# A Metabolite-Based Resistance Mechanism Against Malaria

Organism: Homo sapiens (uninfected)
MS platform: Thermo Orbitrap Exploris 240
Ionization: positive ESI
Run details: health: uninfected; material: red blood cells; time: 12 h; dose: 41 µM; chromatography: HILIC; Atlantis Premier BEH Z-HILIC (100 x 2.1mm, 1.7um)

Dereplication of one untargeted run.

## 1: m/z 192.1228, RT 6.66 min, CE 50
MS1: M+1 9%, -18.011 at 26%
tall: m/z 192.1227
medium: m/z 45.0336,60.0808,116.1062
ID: The ion is C8H18NO4+.
Possible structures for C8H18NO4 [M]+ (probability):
- C[N+](C)(C)CC(O)COC(=O)CO (in silico), p=0.05
- C[N+](C)(C)CC(O)COCC(=O)O (in silico), p=0.04
- COC(=O)OCC(O)C[N+](C)(C)C (in silico), p=0.03
- something else, p=0.88
Peaks:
- m/z 45.0336 C2H5O+ loss of C6H13NO3
- m/z 60.0808 C3H10N+ loss of C5H8O4
- m/z 116.1062 C6H14NO+ loss of C2H4O3
- m/z 192.1227 precursor

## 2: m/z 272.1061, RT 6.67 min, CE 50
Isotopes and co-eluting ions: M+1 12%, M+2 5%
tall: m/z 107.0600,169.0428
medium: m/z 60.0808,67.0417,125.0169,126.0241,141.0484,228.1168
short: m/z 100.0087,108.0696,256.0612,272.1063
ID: The ion is C11H18N3O3S+. Class: Carboxylic acids and derivatives.
Peaks:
- m/z 60.0808 C3H10N+
- m/z 107.0600 C6H7N2+ loss of C5H11NO3S
- m/z 125.0169 C5H5N2S+ loss of C6H13NO3
- m/z 126.0241 C5H6N2S+•
- m/z 141.0484 C6H9N2S+ loss of C5H9NO3
- m/z 169.0428 C7H9N2OS+ loss of C4H9NO2
- m/z 228.1168 C10H18N3OS+ loss of CO2
- m/z 272.1063 precursor

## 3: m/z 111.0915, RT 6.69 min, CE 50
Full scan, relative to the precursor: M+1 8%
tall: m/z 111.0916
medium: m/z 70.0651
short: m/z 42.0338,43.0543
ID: The ion is C6H11N2+.
Peaks:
- m/z 42.0338 C2H4N+ loss of C4H7N
- m/z 43.0543 C3H7+ loss of C3H4N2
- m/z 70.0651 C4H8N+ loss of C2H3N
- m/z 111.0916 precursor

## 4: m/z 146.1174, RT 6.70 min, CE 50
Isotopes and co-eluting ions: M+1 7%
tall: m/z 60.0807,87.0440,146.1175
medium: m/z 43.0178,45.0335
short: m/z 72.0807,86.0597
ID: The ion is C7H16NO2+.
Peaks:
- m/z 43.0178 C2H3O+ loss of C5H13NO
- m/z 45.0335 C2H5O+ loss of C5H11NO
- m/z 60.0807 C3H10N+ loss of C4H6O2
- m/z 72.0807 C4H10N+ loss of C3H6O2
- m/z 86.0597 C4H8NO+ loss of C3H8O
- m/z 87.0440 C4H7O2+ loss of C3H9N
- m/z 146.1175 precursor

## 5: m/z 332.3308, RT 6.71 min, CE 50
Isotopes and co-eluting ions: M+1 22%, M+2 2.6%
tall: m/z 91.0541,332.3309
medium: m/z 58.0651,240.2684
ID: [M]+ of C23H42N: Benzyl-dimethyl-tetradecylammonium, CCCCCCCCCCCCCC[N+](C)(C)Cc1ccccc1, or an isomer much like it. Class: Benzene and substituted derivatives.
Possible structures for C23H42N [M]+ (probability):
- Benzyl-dimethyl-tetradecylammonium, CCCCCCCCCCCCCC[N+](C)(C)Cc1ccccc1, p=0.97
- something else, p=0.03
Peaks:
- m/z 58.0651 C3H8N+
- m/z 91.0541 C7H7+
- m/z 240.2684 C16H34N+ loss of C7H8
- m/z 332.3309 precursor

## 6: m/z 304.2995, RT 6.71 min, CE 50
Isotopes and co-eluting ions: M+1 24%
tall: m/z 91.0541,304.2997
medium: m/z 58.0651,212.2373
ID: [M]+ of C21H38N: Benzododecinium, CCCCCCCCCCCC[N+](C)(C)Cc1ccccc1, or an isomer much like it.
Possible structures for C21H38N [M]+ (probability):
- Benzododecinium, CCCCCCCCCCCC[N+](C)(C)Cc1ccccc1, p=0.97
- something else, p=0.03
Peaks:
- m/z 58.0651 C3H8N+
- m/z 91.0541 C7H7+
- m/z 212.2373 C14H30N+ loss of C7H8
- m/z 304.2997 precursor

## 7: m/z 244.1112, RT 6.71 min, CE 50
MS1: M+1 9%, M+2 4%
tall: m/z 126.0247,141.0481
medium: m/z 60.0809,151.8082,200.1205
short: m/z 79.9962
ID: The ion is C10H18N3O2S+.
Peaks:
- m/z 60.0809 C3H10N+ loss of C7H8N2O2S
- m/z 126.0247 C5H6N2S+•
- m/z 141.0481 C6H9N2S+ loss of C4H9NO2

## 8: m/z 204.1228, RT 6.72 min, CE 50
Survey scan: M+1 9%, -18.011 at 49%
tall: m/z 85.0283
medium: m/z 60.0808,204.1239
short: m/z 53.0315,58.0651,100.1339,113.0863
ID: The ion is C9H18NO4+.
Peaks:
- m/z 58.0651 C3H8N+ loss of C6H10O4
- m/z 60.0808 C3H10N+ loss of C6H8O4
- m/z 85.0283 C4H5O2+ loss of C5H13NO2
- m/z 204.1239 precursor

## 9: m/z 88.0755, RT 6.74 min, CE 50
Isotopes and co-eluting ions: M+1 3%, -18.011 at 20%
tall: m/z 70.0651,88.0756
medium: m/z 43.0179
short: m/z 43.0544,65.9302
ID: Ion C4H10NO+, likely [M+H]+ of C4H9NO; structure open.
Peaks:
- m/z 43.0179 C2H3O+ loss of C2H7N
- m/z 43.0544 C3H7+ loss of CH3NO
- m/z 70.0651 C4H8N+ loss of H2O
- m/z 88.0756 precursor

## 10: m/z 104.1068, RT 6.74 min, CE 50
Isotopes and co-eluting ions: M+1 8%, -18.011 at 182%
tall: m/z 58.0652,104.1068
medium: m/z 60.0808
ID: The ion is C5H14NO+. Class: Organonitrogen compounds.
Peaks:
- m/z 58.0652 C3H8N+ loss of C2H6O
- m/z 60.0808 C3H10N+ loss of C2H4O
- m/z 104.1068 precursor

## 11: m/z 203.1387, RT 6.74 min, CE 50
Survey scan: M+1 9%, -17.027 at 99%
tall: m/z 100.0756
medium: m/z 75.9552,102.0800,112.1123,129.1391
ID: The ion is C9H19N2O3+.
Peaks:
- m/z 100.0756 C5H10NO+ loss of C4H9NO2
- m/z 112.1123 C7H14N+ loss of C2H5NO3
- m/z 129.1391 C7H17N2+ loss of C2H2O3

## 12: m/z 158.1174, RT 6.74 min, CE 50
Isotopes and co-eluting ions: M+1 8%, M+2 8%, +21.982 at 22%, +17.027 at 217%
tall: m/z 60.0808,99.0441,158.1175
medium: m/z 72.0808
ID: The ion is C8H16NO2+.
Possible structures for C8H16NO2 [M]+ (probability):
- trimethyl(2-prop-2-enoyloxyethyl)azanium, C=CC(=O)OCC[N+](C)(C)C, p=0.10
- CC=CC(=O)OC[N+](C)(C)C (in silico), p=0.03
- something else, p=0.87
Peaks:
- m/z 60.0808 C3H10N+ loss of C5H6O2
- m/z 72.0808 C4H10N+ loss of C4H6O2
- m/z 99.0441 C5H7O2+ loss of C3H9N
- m/z 158.1175 precursor

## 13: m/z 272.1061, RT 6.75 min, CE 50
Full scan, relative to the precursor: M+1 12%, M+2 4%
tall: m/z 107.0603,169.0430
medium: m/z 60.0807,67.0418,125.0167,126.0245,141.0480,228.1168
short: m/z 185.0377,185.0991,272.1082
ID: The ion is C11H18N3O3S+. Class: Carboxylic acids and derivatives.
Peaks:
- m/z 60.0807 C3H10N+
- m/z 107.0603 C6H7N2+ loss of C5H11NO3S
- m/z 125.0167 C5H5N2S+ loss of C6H13NO3
- m/z 126.0245 C5H6N2S+•
- m/z 141.0480 C6H9N2S+ loss of C5H9NO3
- m/z 169.0430 C7H9N2OS+ loss of C4H9NO2
- m/z 185.0377 C7H9N2O2S+ loss of C4H9NO
- m/z 185.0991 C10H17OS+ loss of CHN3O2
- m/z 228.1168 C10H18N3OS+ loss of CO2
- m/z 272.1082 precursor

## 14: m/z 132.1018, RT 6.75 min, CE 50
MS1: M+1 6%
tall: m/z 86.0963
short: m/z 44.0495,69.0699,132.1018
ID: The ion is C6H14NO2+. Class: Carboxylic acids and derivatives. Possibly formed in the source.
Peaks:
- m/z 44.0495 C2H6N+ loss of C4H8O2
- m/z 69.0699 C5H9+ loss of CH5NO2
- m/z 86.0963 C5H12N+ loss of CH2O2
- m/z 132.1018 precursor

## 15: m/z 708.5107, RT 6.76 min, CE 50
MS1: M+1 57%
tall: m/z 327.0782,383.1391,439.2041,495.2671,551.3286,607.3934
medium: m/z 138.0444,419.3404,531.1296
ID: No annotation.

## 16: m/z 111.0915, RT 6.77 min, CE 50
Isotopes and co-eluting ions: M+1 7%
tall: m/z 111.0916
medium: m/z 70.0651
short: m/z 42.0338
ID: The ion is C6H11N2+.
Peaks:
- m/z 42.0338 C2H4N+ loss of C4H7N
- m/z 70.0651 C4H8N+ loss of C2H3N
- m/z 111.0916 precursor

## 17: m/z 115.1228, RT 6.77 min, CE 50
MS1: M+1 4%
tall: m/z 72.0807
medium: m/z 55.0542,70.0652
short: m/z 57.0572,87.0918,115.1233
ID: Ion C6H15N2+, likely [M+H]+ of C6H14N2; structure open.
Possible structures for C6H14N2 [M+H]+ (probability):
- 2,4,5-trimethylimidazolidine, CC1NC(C)C(C)N1, p=0.05
- 2-methyl-1,3-diazepane, CC1NCCCCN1, p=0.04
- N'-ethenylbutane-1,4-diamine, C=CNCCCCN, p=0.04
- 2-(aziridin-1-yl)-2-methylpropan-1-amine, CC(C)(CN)N1CC1, p=0.03
- something else, p=0.84
Peaks:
- m/z 55.0542 C4H7+ loss of C2H8N2
- m/z 70.0652 C4H8N+ loss of C2H7N
- m/z 72.0807 C4H10N+ loss of C2H5N
- m/z 87.0918 C4H11N2+ loss of C2H4
- m/z 115.1233 precursor

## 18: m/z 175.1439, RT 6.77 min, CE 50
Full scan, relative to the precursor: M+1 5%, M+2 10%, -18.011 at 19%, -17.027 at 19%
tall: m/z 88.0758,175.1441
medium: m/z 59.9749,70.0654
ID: The ion is C8H19N2O2+.
Peaks:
- m/z 70.0654 C4H8N+ loss of C4H11NO2
- m/z 88.0758 C4H10NO+ loss of C4H9NO
- m/z 175.1441 precursor

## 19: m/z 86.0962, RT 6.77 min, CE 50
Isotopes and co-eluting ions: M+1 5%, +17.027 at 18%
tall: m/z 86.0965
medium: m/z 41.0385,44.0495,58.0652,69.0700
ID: The ion is C5H12N+. Possibly formed in the source.
Peaks:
- m/z 41.0385 C3H5+ loss of C2H7N
- m/z 44.0495 C2H6N+ loss of C3H6
- m/z 58.0652 C3H8N+ loss of C2H4
- m/z 69.0700 C5H9+ loss of NH3
- m/z 86.0965 precursor

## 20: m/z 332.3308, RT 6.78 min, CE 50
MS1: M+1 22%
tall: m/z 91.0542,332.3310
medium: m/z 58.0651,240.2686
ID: [M]+ of C23H42N: Benzyl-dimethyl-tetradecylammonium, CCCCCCCCCCCCCC[N+](C)(C)Cc1ccccc1, or an isomer much like it. Class: Benzene and substituted derivatives.
Possible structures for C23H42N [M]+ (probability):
- Benzyl-dimethyl-tetradecylammonium, CCCCCCCCCCCCCC[N+](C)(C)Cc1ccccc1, p=0.97
- something else, p=0.03
Peaks:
- m/z 58.0651 C3H8N+
- m/z 91.0542 C7H7+
- m/z 240.2686 C16H34N+ loss of C7H8
- m/z 332.3310 precursor

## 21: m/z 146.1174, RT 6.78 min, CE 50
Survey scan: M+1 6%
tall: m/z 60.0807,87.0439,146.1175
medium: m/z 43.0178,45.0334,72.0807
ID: The ion is C7H16NO2+.
Peaks:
- m/z 43.0178 C2H3O+ loss of C5H13NO
- m/z 45.0334 C2H5O+ loss of C5H11NO
- m/z 60.0807 C3H10N+ loss of C4H6O2
- m/z 72.0807 C4H10N+ loss of C3H6O2
- m/z 87.0439 C4H7O2+ loss of C3H9N
- m/z 146.1175 precursor

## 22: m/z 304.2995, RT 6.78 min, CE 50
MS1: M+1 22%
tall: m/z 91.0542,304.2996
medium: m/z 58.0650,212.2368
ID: [M]+ of C21H38N: Benzododecinium, CCCCCCCCCCCC[N+](C)(C)Cc1ccccc1, or an isomer much like it. Class: Benzene and substituted derivatives.
Possible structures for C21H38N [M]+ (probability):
- Benzododecinium, CCCCCCCCCCCC[N+](C)(C)Cc1ccccc1, p=0.97
- something else, p=0.03
Peaks:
- m/z 58.0650 C3H8N+
- m/z 91.0542 C7H7+
- m/z 212.2368 C14H30N+ loss of C7H8
- m/z 304.2996 precursor

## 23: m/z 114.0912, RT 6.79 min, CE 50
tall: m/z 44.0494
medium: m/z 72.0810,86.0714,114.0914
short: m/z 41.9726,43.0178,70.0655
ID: The ion is C6H12NO+.
Peaks:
- m/z 43.0178 C2H3O+ loss of C4H9N
- m/z 44.0494 C2H6N+ loss of C4H6O
- m/z 70.0655 C4H8N+ loss of C2H4O
- m/z 72.0810 C4H10N+ loss of C2H2O
- m/z 114.0914 precursor

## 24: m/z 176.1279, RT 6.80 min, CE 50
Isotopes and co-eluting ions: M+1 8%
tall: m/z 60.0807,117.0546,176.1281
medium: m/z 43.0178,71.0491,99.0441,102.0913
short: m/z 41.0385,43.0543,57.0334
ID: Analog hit: Carnitine | C[N+](C)(C)CC(O)CC(=O)[O-] | [M+H]+ | delta +14.0157 | +CH2. That gives C8H17NO3 ([M+H]+). Most simply one more CH2 (methylated form or homolog), position undetermined.
Peaks:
- m/z 41.0385 C3H5+ loss of C5H13NO3
- m/z 43.0178 C2H3O+ loss of C6H15NO2
- m/z 43.0543 C3H7+ loss of C5H11NO3
- m/z 57.0334 C3H5O+ loss of C5H13NO2
- m/z 60.0807 C3H10N+ loss of C5H8O3
- m/z 71.0491 C4H7O+ loss of C4H11NO2
- m/z 99.0441 C5H7O2+ loss of C3H11NO
- m/z 102.0913 C5H12NO+ loss of C3H6O2
- m/z 117.0546 C5H9O3+ loss of C3H9N
- m/z 176.1281 precursor

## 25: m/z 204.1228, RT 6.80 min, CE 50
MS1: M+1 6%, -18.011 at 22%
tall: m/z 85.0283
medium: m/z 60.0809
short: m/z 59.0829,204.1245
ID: The ion is C9H18NO4+.
Peaks:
- m/z 60.0809 C3H10N+ loss of C6H8O4
- m/z 85.0283 C4H5O2+ loss of C5H13NO2
- m/z 204.1245 precursor

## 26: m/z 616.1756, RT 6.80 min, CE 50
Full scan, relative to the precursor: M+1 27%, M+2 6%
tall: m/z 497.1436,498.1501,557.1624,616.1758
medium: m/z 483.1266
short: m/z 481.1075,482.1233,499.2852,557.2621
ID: Unknown.

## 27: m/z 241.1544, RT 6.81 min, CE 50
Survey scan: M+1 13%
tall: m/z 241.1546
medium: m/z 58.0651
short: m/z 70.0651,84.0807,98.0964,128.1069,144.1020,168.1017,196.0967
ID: The ion is C12H21N2O3+. Class: Carboxylic acids and derivatives.
Possible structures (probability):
- N,N-dimethyl-prolyl-proline, C[N+]1(C)CCCC1C(=O)N1CCCC1C(=O)O as [M]+, p=0.30
- CN(C)CCC=CC(=O)N1CCCC1C(=O)O as [M+H]+ (in silico), p=0.03
- something else, p=0.67
Peaks:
- m/z 58.0651 C3H8N+ loss of C9H13NO3
- m/z 70.0651 C4H8N+ loss of C8H13NO3
- m/z 84.0807 C5H10N+ loss of C7H11NO3
- m/z 98.0964 C6H12N+ loss of C6H9NO3
- m/z 128.1069 C7H14NO+ loss of C5H7NO2
- m/z 144.1020 C7H14NO2+ loss of C5H7NO
- m/z 168.1017 C9H14NO2+ loss of C3H7NO
- m/z 196.0967 C10H14NO3+ loss of C2H7N
- m/z 241.1546 precursor

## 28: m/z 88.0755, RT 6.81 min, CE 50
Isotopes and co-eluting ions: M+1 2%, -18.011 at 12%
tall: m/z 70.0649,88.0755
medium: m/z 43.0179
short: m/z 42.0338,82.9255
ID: The ion is C4H10NO+. Possibly formed in the source.
Peaks:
- m/z 42.0338 C2H4N+ loss of C2H6O
- m/z 43.0179 C2H3O+ loss of C2H7N
- m/z 70.0649 C4H8N+ loss of H2O
- m/z 88.0755 precursor

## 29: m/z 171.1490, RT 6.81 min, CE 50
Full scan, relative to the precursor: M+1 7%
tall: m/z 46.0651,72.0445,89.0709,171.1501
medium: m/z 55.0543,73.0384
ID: Best structure, with high confidence: 3-Cyclohexyl-1,1-dimethylurea, CN(C)C(=O)NC1CCCCC1 (C9H18N2O, [M+H]+). Class: Organic carbonic acids and derivatives.
Possible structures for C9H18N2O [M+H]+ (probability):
- 3-Cyclohexyl-1,1-dimethylurea, CN(C)C(=O)NC1CCCCC1, p=0.91
- something else, p=0.09
Peaks:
- m/z 46.0651 C2H8N+ loss of C7H11NO
- m/z 55.0543 C4H7+ loss of C5H12N2O
- m/z 72.0445 C3H6NO+ loss of C6H13N
- m/z 89.0709 C3H9N2O+ loss of C6H10
- m/z 171.1501 precursor

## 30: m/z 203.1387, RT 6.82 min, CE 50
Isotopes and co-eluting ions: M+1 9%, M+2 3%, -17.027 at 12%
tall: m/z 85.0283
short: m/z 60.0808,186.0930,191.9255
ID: The ion is C9H19N2O3+.
Peaks:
- m/z 60.0808 C3H10N+ loss of C6H9NO3
- m/z 85.0283 C4H5O2+ loss of C5H14N2O

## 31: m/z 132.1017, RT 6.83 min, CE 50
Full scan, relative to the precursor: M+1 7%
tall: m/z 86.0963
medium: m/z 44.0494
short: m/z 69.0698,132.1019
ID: The ion is C6H14NO2+. Possibly formed in the source.
Peaks:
- m/z 44.0494 C2H6N+ loss of C4H8O2
- m/z 69.0698 C5H9+ loss of CH5NO2
- m/z 86.0963 C5H12N+ loss of CH2O2
- m/z 132.1019 precursor

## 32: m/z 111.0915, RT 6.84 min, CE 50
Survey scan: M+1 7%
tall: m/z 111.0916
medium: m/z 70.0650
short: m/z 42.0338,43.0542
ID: The ion is C6H11N2+.
Peaks:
- m/z 42.0338 C2H4N+ loss of C4H7N
- m/z 43.0542 C3H7+ loss of C3H4N2
- m/z 70.0650 C4H8N+ loss of C2H3N
- m/z 111.0916 precursor

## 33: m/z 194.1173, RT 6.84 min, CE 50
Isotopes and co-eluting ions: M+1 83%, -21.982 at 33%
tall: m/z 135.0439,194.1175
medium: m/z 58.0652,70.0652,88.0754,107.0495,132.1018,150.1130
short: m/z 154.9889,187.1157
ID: No confident match or formula.
